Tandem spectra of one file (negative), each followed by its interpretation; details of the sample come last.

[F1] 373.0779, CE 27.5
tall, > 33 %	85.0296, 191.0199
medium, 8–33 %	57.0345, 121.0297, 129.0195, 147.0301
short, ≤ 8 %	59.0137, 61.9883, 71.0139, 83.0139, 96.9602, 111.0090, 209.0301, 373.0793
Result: C15H17O11-; most likely C15H18O11 as [M-H]-. No structure assigned. Likely class: Organooxygen compounds. (p = 1.00).
Peak assignments: 57.0345 C3H5O-; 59.0137 C2H3O2-; 71.0139 C3H3O2-; 85.0296 C4H5O2-; 121.0297 C7H5O2-; 129.0195 C5H5O4-; 147.0301 C5H7O5-; 191.0199 C6H7O7-; 209.0301 C6H9O8-; 373.0793 C15H17O11- (precursor)

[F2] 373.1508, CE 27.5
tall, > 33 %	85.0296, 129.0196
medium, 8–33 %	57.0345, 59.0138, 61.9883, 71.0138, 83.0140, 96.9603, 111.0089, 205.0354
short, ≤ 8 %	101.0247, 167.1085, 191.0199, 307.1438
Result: Composition C17H25O9-; not identified further. (p = 1.00).
Peak assignments: 57.0345 C3H5O-; 59.0138 C2H3O2-; 71.0138 C3H3O2-; 83.0140 C4H3O2-; 85.0296 C4H5O2-; 101.0247 C4H5O3-; 111.0089 C5H3O3-; 129.0196 C5H5O4-; 167.1085 C10H15O2-; 191.0199 C6H7O7-; 205.0354 C7H9O7-

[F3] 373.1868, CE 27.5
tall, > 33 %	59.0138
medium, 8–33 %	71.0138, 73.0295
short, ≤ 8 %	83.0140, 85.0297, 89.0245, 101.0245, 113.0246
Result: C18H29O8-; most likely C18H30O8 as [M-H]-. No structure assigned. (p = 0.96).
Peak assignments: 59.0138 C2H3O2-; 71.0138 C3H3O2-; 73.0295 C3H5O2-; 89.0245 C3H5O3-; 101.0245 C4H5O3-; 113.0246 C5H5O3-

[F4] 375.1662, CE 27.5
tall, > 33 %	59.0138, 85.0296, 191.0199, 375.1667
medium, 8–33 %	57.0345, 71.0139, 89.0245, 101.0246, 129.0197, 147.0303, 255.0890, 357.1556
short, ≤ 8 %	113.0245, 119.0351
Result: C17H27O9-; most likely C17H28O9 as [M-H]-. No structure assigned. (p = 0.95).
Peak assignments: 57.0345 C3H5O-; 59.0138 C2H3O2-; 71.0139 C3H3O2-; 85.0296 C4H5O2-; 89.0245 C3H5O3-; 101.0246 C4H5O3-; 113.0245 C5H5O3-; 119.0351 C4H7O4-; 129.0197 C5H5O4-; 147.0303 C5H7O5-; 191.0199 C6H7O7-; 357.1556 C17H25O8- loss of H2O; 375.1667 C17H27O9- (precursor)

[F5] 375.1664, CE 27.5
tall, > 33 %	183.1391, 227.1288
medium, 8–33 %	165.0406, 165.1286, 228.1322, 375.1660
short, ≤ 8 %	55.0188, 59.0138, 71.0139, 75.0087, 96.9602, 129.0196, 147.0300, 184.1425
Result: C17H27O9-; most likely C17H28O9 as [M-H]-. No structure assigned. (p = 0.99).
Peak assignments: 55.0188 C3H3O-; 75.0087 C2H3O3-; 147.0300 C5H7O5-; 165.0406 C5H9O6-; 165.1286 C11H17O-; 183.1391 C11H19O2-; 227.1288 C12H19O4-; 375.1660 C17H27O9- (precursor)

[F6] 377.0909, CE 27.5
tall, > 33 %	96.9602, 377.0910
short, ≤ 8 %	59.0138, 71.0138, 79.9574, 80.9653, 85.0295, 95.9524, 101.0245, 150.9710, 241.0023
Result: C15H21O9S-; most likely C15H22O9S as [M-H]-. No structure assigned. (p = 0.74).
Peak assignments: 59.0138 C2H3O2-; 96.9602 HO4S-; 241.0023 C6H9O8S-; 377.0910 C15H21O9S- (precursor)

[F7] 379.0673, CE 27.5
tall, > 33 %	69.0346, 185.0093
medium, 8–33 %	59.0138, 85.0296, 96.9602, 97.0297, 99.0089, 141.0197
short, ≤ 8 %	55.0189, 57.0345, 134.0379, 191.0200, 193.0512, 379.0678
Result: C17H15O10-; most likely C17H16O10 as [M-H]-. No structure assigned. (p = 0.97).
Peak assignments: 55.0189 C3H3O-; 57.0345 C3H5O-; 59.0138 C2H3O2-; 69.0346 C4H5O-; 85.0296 C4H5O2-; 97.0297 C5H5O2-; 99.0089 C4H3O3-; 141.0197 C6H5O4-; 185.0093 C7H5O6-; 191.0200 C6H7O7-; 193.0512 C10H9O4-; 379.0678 C17H15O10- (precursor)

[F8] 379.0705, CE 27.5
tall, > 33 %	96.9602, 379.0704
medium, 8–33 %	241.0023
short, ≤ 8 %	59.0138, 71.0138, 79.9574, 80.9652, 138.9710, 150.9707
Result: C14H19O10S-; most likely C14H20O10S as [M-H]-. No structure assigned. Likely class: Organooxygen compounds. (p = 0.92).
Peak assignments: 59.0138 C2H3O2-; 96.9602 HO4S-; 241.0023 C6H9O8S-; 379.0704 C14H19O10S- (precursor)

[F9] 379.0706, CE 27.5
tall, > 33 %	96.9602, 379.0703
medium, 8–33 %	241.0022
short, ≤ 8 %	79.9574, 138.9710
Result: C14H19O10S-; most likely C14H20O10S as [M-H]-. No structure assigned. Likely class: Organooxygen compounds. (p = 0.92).
Peak assignments: 96.9602 HO4S-; 138.9710 C2H3O5S-; 241.0022 C6H9O8S-; 379.0703 C14H19O10S- (precursor)

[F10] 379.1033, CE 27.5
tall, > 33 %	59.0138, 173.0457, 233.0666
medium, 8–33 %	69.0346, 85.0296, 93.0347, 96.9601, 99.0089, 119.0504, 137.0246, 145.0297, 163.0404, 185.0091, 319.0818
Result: Composition C18H19O9-; not identified further. Likely class: Organooxygen compounds. (p = 1.00).
Peak assignments: 59.0138 C2H3O2-; 69.0346 C4H5O-; 85.0296 C4H5O2-; 93.0347 C6H5O-; 99.0089 C4H3O3-; 119.0504 C8H7O-; 137.0246 C7H5O3-; 145.0297 C9H5O2-; 163.0404 C9H7O3-; 173.0457 C7H9O5-; 185.0091 C7H5O6-; 233.0666 C9H13O7-; 319.0818 C16H15O7- loss of C2H4O2

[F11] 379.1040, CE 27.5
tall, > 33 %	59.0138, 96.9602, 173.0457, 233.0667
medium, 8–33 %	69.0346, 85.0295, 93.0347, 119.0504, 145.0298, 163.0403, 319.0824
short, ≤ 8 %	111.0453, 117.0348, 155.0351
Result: Composition C18H19O9-; not identified further. Likely class: Organooxygen compounds. (p = 1.00).
Peak assignments: 59.0138 C2H3O2-; 69.0346 C4H5O-; 85.0295 C4H5O2-; 93.0347 C6H5O-; 111.0453 C6H7O2-; 117.0348 C8H5O-; 119.0504 C8H7O-; 145.0298 C9H5O2-; 155.0351 C7H7O4-; 163.0403 C9H7O3-; 173.0457 C7H9O5-; 233.0667 C9H13O7-; 319.0824 C16H15O7- loss of C2H4O2

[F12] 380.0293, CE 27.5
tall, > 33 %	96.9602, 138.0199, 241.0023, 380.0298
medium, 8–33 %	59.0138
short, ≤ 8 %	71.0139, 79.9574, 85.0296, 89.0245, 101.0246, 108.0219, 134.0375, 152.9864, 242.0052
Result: Composition C12H14NO11S-; not identified further. (p = 0.98).
Peak assignments: 59.0138 C2H3O2-; 71.0139 C3H3O2-; 85.0296 C4H5O2-; 89.0245 C3H5O3-; 96.9602 HO4S-; 101.0246 C4H5O3-; 138.0199 C6H4NO3-; 152.9864 C3H5O5S-; 241.0023 C6H9O8S-; 380.0298 C12H14NO11S- (precursor)

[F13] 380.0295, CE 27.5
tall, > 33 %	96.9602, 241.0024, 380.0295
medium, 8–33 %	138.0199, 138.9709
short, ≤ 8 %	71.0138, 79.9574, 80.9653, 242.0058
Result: C12H14NO11S-; most likely C12H15NO11S as [M-H]-. No structure assigned. (p = 0.96).
Peak assignments: 96.9602 HO4S-; 138.0199 C6H4NO3-; 138.9709 C2H3O5S-; 241.0024 C6H9O8S-; 380.0295 C12H14NO11S- (precursor)
Candidates for C12H15NO11S [M-H]-, with the chance of each: 10% O=[N+]([O-])c1ccc(OC2OC(COS(=O)(=O)O)C(O)C(O)C2O)cc1; 3% O=[N+]([O-])c1ccccc1OC1OC(COS(=O)(=O)O)C(O)C(O)C1O (in silico); 87% other

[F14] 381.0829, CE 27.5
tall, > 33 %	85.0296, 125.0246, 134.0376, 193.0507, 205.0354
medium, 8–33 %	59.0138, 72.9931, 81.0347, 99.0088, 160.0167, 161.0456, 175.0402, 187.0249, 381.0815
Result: Composition C17H17O10-; not identified further. Likely class: Cinnamic acids and derivatives. (p = 1.00).
Peak assignments: 59.0138 C2H3O2-; 72.9931 C2HO3-; 81.0347 C5H5O-; 85.0296 C4H5O2-; 99.0088 C4H3O3-; 125.0246 C6H5O3-; 134.0376 C8H6O2-•; 161.0456 C6H9O5-; 175.0402 C10H7O3-; 187.0249 C7H7O6-; 193.0507 C10H9O4-; 205.0354 C7H9O7-; 381.0815 C17H17O10- (precursor)

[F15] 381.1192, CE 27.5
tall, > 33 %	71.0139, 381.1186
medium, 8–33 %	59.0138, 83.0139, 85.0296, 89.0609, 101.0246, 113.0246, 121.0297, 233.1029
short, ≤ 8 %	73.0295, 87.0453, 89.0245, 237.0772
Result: C18H21O9-; most likely C18H22O9 as [M-H]-. No structure assigned. (p = 0.99).
Peak assignments: 59.0138 C2H3O2-; 71.0139 C3H3O2-; 73.0295 C3H5O2-; 83.0139 C4H3O2-; 85.0296 C4H5O2-; 87.0453 C4H7O2-; 89.0245 C3H5O3-; 89.0609 C4H9O2-; 101.0246 C4H5O3-; 113.0246 C5H5O3-; 121.0297 C7H5O2-; 233.1029 C10H17O6-; 237.0772 C12H13O5-; 381.1186 C18H21O9- (precursor)

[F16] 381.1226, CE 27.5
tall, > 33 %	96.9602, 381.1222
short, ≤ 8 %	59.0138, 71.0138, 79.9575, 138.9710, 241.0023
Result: C15H25O9S-; most likely C15H26O9S as [M-H]-. No structure assigned. (p = 0.99).
Peak assignments: 96.9602 HO4S-; 381.1222 C15H25O9S- (precursor)

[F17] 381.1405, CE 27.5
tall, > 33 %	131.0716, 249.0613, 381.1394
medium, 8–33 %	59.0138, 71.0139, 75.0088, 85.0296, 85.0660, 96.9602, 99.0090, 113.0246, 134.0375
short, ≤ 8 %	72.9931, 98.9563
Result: Composition C15H25O11-; not identified further. (p = 0.98).
Peak assignments: 59.0138 C2H3O2-; 71.0139 C3H3O2-; 72.9931 C2HO3-; 75.0088 C2H3O3-; 85.0296 C4H5O2-; 85.0660 C5H9O-; 99.0090 C4H3O3-; 113.0246 C5H5O3-; 131.0716 C6H11O3-; 249.0613 C9H13O8-; 381.1394 C15H25O11- (precursor)

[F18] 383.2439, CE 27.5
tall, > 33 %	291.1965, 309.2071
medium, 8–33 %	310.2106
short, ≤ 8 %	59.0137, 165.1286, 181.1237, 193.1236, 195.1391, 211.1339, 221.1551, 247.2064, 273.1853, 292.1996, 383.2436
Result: Composition C21H35O6-; not identified further. Likely class: Fatty Acyls. (p = 1.00).
Peak assignments: 247.2064 C17H27O-; 291.1965 C18H27O3- loss of C3H8O3; 309.2071 C18H29O4- loss of C3H6O2; 383.2436 C21H35O6- (precursor)

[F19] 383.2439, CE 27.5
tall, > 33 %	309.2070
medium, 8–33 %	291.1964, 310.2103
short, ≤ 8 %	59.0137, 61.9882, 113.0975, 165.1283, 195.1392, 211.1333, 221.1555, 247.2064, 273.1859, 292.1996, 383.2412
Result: Composition C21H35O6-; not identified further. Likely class: Fatty Acyls. (p = 1.00).
Peak assignments: 247.2064 C17H27O-; 291.1964 C18H27O3- loss of C3H8O3; 309.2070 C18H29O4- loss of C3H6O2; 383.2412 C21H35O6- (precursor)

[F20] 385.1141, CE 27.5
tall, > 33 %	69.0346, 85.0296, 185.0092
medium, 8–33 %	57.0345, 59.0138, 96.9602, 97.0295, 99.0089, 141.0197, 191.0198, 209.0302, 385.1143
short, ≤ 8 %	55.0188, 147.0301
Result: C17H21O10-; most likely C17H22O10 as [M-H]-. No structure assigned. (p = 0.94).
Peak assignments: 55.0188 C3H3O-; 57.0345 C3H5O-; 59.0138 C2H3O2-; 69.0346 C4H5O-; 85.0296 C4H5O2-; 97.0295 C5H5O2-; 99.0089 C4H3O3-; 141.0197 C6H5O4-; 147.0301 C5H7O5-; 185.0092 C7H5O6-; 191.0198 C6H7O7-; 209.0302 C6H9O8-; 385.1143 C17H21O10- (precursor)

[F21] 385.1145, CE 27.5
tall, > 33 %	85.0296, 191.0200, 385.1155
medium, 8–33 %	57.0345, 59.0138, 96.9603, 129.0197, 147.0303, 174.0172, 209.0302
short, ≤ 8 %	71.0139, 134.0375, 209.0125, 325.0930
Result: C17H21O10-; most likely C17H22O10 as [M-H]-. No structure assigned. (p = 0.95).
Peak assignments: 57.0345 C3H5O-; 59.0138 C2H3O2-; 71.0139 C3H3O2-; 85.0296 C4H5O2-; 129.0197 C5H5O4-; 147.0303 C5H7O5-; 174.0172 C6H6O6-•; 191.0200 C6H7O7-; 209.0302 C6H9O8-; 325.0930 C15H17O8- loss of C2H4O2; 385.1155 C17H21O10- (precursor)

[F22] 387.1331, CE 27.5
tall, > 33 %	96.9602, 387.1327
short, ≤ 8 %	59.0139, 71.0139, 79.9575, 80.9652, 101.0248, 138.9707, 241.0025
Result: C14H27O10S-; most likely C14H28O10S as [M-H]-. No structure assigned. (p = 0.97).
Peak assignments: 96.9602 HO4S-; 241.0025 C6H9O8S-; 387.1327 C14H27O10S- (precursor)

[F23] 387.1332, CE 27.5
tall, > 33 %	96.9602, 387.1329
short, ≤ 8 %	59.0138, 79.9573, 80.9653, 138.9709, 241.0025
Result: C14H27O10S-; most likely C14H28O10S as [M-H]-. No structure assigned. (p = 0.97).
Peak assignments: 96.9602 HO4S-; 241.0025 C6H9O8S-; 387.1329 C14H27O10S- (precursor)

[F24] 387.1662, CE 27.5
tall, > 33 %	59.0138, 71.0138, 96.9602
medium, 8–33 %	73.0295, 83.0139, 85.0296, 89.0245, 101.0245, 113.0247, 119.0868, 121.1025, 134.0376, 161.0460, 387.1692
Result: C18H27O9-; most likely C18H28O9 as [M-H]-. No structure assigned. (p = 0.96).
Peak assignments: 59.0138 C2H3O2-; 71.0138 C3H3O2-; 73.0295 C3H5O2-; 83.0139 C4H3O2-; 85.0296 C4H5O2-; 89.0245 C3H5O3-; 101.0245 C4H5O3-; 113.0247 C5H5O3-; 119.0868 C9H11-; 121.1025 C9H13-; 161.0460 C6H9O5-; 387.1692 C18H27O9- (precursor)
Candidates for C18H28O9 [M-H]-, with the chance of each: 19% CC(=O)OCC1OC(OCC=C(C)CCC=C(C)C(=O)O)C(O)C(O)C1O (in silico); 4% CC(=O)OCC1OC(OCC(C)=CCCC(C)=CC(=O)O)C(O)C(O)C1O (in silico); 77% other

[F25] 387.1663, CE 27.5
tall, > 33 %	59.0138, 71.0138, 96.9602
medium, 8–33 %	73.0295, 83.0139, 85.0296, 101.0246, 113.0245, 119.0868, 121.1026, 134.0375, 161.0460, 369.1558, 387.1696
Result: C18H27O9-; most likely C18H28O9 as [M-H]-. No structure assigned. Likely class: Prenol lipids. (p = 0.94).
Peak assignments: 59.0138 C2H3O2-; 71.0138 C3H3O2-; 73.0295 C3H5O2-; 83.0139 C4H3O2-; 85.0296 C4H5O2-; 101.0246 C4H5O3-; 113.0245 C5H5O3-; 119.0868 C9H11-; 121.1026 C9H13-; 134.0375 C8H6O2-•; 161.0460 C6H9O5-; 369.1558 C18H25O8- loss of H2O; 387.1696 C18H27O9- (precursor)
Candidates for C18H28O9 [M-H]-, with the chance of each: 19% CC(=O)OCC1OC(OCC=C(C)CCC=C(C)C(=O)O)C(O)C(O)C1O (in silico); 4% CC(=O)OCC1OC(OCC(C)=CCCC(C)=CC(=O)O)C(O)C(O)C1O (in silico); 77% other

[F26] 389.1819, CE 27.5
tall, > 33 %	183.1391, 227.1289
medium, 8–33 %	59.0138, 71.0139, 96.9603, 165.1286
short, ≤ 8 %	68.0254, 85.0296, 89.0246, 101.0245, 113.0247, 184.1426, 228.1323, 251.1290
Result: C18H29O9-; most likely C18H30O9 as [M-H]-. No structure assigned. (p = 0.99).
Peak assignments: 59.0138 C2H3O2-; 71.0139 C3H3O2-; 85.0296 C4H5O2-; 89.0246 C3H5O3-; 101.0245 C4H5O3-; 113.0247 C5H5O3-; 165.1286 C11H17O-; 183.1391 C11H19O2-; 227.1289 C12H19O4-; 251.1290 C14H19O4-

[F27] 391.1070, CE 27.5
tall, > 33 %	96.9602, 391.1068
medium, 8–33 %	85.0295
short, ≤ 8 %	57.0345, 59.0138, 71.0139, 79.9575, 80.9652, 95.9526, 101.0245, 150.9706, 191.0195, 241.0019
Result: C16H23O9S-; most likely C16H24O9S as [M-H]-. No structure assigned. (p = 0.96).
Peak assignments: 59.0138 C2H3O2-; 85.0295 C4H5O2-; 96.9602 HO4S-; 241.0019 C6H9O8S-; 391.1068 C16H23O9S- (precursor)

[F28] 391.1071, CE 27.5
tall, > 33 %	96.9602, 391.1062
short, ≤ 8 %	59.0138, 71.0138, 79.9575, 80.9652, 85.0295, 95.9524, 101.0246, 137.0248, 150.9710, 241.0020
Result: C16H23O9S-; most likely C16H24O9S as [M-H]-. No structure assigned. (p = 0.96).
Peak assignments: 59.0138 C2H3O2-; 85.0295 C4H5O2-; 96.9602 HO4S-; 241.0020 C6H9O8S-; 391.1062 C16H23O9S- (precursor)

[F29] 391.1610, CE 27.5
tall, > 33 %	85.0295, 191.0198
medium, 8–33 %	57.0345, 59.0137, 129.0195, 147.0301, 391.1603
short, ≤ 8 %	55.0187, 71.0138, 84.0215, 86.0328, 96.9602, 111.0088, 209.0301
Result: Ion formula probably C17H27O10-. (p = 0.76).
Peak assignments: 57.0345 C3H5O-; 59.0137 C2H3O2-; 71.0138 C3H3O2-; 85.0295 C4H5O2-; 129.0195 C5H5O4-; 147.0301 C5H7O5-; 191.0198 C6H7O7-; 209.0301 C6H9O8-; 391.1603 C17H27O10- (precursor)

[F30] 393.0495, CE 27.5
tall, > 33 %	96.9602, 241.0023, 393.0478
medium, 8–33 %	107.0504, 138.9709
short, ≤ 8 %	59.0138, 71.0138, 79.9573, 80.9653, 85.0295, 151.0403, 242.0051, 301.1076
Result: C14H17O11S-; most likely C14H18O11S as [M-H]-. No structure assigned. Likely class: Organooxygen compounds. (p = 0.99).
Peak assignments: 59.0138 C2H3O2-; 96.9602 HO4S-; 107.0504 C7H7O-; 138.9709 C2H3O5S-; 151.0403 C8H7O3-; 241.0023 C6H9O8S-; 393.0478 C14H17O11S- (precursor)

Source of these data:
Species named by the depositors: Pithecellobium dulce
Acquired on: Q Exactive
Dataset: Reference metabolome of Pithecellobium dulce, several tissues, redundant spectra removed
